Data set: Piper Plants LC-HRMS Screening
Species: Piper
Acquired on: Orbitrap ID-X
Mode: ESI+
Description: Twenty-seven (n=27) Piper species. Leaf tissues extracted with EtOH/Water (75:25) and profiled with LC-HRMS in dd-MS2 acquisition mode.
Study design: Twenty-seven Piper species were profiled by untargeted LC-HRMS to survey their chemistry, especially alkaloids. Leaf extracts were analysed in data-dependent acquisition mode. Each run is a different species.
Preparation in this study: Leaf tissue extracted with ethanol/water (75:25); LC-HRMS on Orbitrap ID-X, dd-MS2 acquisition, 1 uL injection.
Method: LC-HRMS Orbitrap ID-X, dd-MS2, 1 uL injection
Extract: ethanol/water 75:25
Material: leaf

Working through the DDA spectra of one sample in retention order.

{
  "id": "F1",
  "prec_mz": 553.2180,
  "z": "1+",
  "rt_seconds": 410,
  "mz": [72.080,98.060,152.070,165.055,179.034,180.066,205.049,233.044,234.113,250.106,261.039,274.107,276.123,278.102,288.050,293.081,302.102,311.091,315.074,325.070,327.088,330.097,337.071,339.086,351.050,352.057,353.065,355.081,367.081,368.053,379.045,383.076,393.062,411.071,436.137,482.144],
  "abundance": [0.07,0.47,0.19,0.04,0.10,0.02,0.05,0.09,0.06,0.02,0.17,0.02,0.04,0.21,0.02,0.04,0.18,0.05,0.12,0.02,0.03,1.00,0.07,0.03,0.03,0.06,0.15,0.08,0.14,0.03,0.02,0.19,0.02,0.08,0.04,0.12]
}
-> The ion is C29H33N2O9+. This ion alone may not settle the call.

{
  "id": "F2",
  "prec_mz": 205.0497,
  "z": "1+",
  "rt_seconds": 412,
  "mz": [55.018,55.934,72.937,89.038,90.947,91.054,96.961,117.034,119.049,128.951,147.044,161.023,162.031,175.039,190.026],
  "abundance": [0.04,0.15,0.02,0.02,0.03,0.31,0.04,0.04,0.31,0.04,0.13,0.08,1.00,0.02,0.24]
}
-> The ion is C11H9O4+. May be an in-source fragment.

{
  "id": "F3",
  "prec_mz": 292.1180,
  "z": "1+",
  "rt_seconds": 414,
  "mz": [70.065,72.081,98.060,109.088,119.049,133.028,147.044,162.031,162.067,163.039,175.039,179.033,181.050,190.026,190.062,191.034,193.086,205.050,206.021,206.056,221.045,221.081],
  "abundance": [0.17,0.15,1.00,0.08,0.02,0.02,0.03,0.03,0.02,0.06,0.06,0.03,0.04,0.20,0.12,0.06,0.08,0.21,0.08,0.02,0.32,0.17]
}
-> Ion C15H18NO5+, likely [M+H]+ of C15H17NO5; structure open.
Ranked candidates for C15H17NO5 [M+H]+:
COc1c(C(=O)C=CN(C)C)c(O)c(OC)c2occc12: 0.08
COc1cc2c(c(O)c1C=CC(=O)N1CCCC1)OCO2 (in silico): 0.03
none of these: 0.89

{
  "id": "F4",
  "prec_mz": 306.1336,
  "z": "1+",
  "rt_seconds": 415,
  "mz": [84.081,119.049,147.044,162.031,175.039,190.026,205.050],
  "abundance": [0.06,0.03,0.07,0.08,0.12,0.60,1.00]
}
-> Peaks explained: 205.050 C11H9O4+, 175.039 C10H7O3+, 147.044 C9H7O2+. The ion is C16H20NO5+.

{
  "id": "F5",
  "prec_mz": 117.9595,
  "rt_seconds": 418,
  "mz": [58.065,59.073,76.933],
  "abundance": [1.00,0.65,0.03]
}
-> No confident match or formula.

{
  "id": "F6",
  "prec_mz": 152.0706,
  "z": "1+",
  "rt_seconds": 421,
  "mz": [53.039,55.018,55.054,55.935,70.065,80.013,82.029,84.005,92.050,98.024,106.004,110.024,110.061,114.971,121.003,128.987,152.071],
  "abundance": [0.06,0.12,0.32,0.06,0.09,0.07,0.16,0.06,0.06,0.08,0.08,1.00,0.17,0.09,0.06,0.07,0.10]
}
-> Main product ions: 110.024 C5H4NO2+, 55.054 C4H7+. The ion is C8H10NO2+.

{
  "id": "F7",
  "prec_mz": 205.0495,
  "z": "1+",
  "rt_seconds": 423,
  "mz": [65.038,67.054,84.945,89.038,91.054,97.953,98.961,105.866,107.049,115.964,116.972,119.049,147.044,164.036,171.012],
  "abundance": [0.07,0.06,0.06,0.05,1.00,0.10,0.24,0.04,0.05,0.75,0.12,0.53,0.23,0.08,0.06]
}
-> Peaks explained: 147.044 C9H7O2+, 119.049 C8H7O+, 91.054 C7H7+. The ion is C11H9O4+. May be an in-source fragment.

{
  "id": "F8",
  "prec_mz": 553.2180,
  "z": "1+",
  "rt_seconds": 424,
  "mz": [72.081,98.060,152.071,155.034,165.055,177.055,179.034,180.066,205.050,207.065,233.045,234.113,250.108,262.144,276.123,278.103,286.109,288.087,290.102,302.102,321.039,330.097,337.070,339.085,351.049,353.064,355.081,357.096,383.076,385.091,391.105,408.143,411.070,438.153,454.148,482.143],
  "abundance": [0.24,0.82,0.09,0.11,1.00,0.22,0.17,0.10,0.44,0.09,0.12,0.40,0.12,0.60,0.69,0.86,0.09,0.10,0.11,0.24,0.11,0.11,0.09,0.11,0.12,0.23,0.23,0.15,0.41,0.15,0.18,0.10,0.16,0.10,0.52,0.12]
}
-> The ion is C29H33N2O9+. This ion alone may not settle the call.

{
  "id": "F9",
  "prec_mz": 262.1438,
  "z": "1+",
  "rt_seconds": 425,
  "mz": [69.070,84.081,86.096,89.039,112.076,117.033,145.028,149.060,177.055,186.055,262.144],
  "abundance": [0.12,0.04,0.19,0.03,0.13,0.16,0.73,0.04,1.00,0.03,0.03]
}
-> Main product ions: 177.055 C10H9O3+, 145.028 C9H5O2+, 86.096 C5H12N+. The ion is C15H20NO3+. Class: Cinnamic acids and derivatives.

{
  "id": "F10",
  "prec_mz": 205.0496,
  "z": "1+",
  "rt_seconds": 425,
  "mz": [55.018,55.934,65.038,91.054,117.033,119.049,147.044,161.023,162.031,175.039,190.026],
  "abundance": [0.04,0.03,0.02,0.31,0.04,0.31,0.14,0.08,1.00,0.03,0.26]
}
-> The ion is C11H9O4+. May be an in-source fragment.

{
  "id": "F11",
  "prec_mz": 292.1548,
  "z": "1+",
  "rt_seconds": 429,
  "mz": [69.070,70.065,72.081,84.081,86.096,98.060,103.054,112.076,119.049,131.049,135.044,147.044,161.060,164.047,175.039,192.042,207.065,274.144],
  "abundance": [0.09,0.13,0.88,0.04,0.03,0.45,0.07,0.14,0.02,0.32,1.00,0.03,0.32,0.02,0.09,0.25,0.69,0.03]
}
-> The ion is C16H22NO4+.

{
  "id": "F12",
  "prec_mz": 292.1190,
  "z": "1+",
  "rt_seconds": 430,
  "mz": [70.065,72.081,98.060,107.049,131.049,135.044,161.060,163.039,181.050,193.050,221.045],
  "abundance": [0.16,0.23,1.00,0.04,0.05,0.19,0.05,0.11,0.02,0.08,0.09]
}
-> Peaks explained: 98.060 C5H8NO+, 72.081 C4H10N+. Ion C15H18NO5+, likely [M+H]+ of C15H17NO5; structure open.
Ranked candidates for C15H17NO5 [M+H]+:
COc1cc(C2OC2C(=O)N2CCCC2)cc2c1OCO2 (in silico): 0.12
none of these: 0.88

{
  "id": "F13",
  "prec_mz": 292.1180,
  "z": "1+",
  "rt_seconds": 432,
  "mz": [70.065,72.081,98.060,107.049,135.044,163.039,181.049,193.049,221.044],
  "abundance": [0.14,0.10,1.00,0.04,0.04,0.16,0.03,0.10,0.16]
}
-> The ion is C15H18NO5+.

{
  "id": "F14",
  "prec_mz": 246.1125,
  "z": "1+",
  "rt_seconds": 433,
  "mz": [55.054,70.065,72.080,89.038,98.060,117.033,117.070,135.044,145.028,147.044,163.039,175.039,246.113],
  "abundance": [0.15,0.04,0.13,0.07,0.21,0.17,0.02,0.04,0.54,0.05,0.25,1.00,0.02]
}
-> Main product ions: 175.039 C10H7O3+, 163.039 C9H7O3+, 145.028 C9H5O2+. The ion is C14H16NO3+.

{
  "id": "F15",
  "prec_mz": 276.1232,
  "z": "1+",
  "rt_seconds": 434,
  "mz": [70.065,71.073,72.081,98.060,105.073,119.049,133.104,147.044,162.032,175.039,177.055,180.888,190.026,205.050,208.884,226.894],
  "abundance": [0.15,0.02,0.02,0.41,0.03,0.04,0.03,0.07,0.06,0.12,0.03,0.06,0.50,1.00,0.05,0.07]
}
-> The ion is C15H18NO4+.

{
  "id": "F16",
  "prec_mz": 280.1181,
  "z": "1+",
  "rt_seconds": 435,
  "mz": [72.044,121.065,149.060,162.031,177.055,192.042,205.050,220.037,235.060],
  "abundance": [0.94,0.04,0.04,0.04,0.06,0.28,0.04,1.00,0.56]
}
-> Ion formula probably C14H18NO5+. This ion alone may not settle the call.

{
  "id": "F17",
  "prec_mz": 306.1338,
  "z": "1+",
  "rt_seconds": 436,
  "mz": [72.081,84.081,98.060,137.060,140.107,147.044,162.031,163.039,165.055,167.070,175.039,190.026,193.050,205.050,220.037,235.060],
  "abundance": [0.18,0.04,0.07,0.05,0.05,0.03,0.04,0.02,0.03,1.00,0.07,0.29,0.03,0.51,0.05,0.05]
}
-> Fragment formulas: 205.050 C11H9O4+, 167.070 C9H11O3+, 98.060 C5H8NO+, 72.081 C4H10N+. Ion formula probably C16H20NO5+.

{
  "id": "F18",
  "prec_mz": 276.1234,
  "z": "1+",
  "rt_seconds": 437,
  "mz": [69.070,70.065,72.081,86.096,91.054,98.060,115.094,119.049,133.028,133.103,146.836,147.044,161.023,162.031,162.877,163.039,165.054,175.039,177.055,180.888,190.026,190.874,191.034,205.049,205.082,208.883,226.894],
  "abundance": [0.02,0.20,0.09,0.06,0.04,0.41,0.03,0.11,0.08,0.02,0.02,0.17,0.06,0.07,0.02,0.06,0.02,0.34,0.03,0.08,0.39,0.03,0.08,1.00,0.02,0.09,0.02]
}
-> Ion C15H18NO4+, likely [M+H]+ of C15H17NO4; structure open.
Ranked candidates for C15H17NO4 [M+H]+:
COc1cc2c(cc1C=CC(=O)N1CCCC1)OCO2: 0.49
COc1cc(C=CC(=O)N2CCCC2)cc2c1OCO2: 0.05
none of these: 0.46
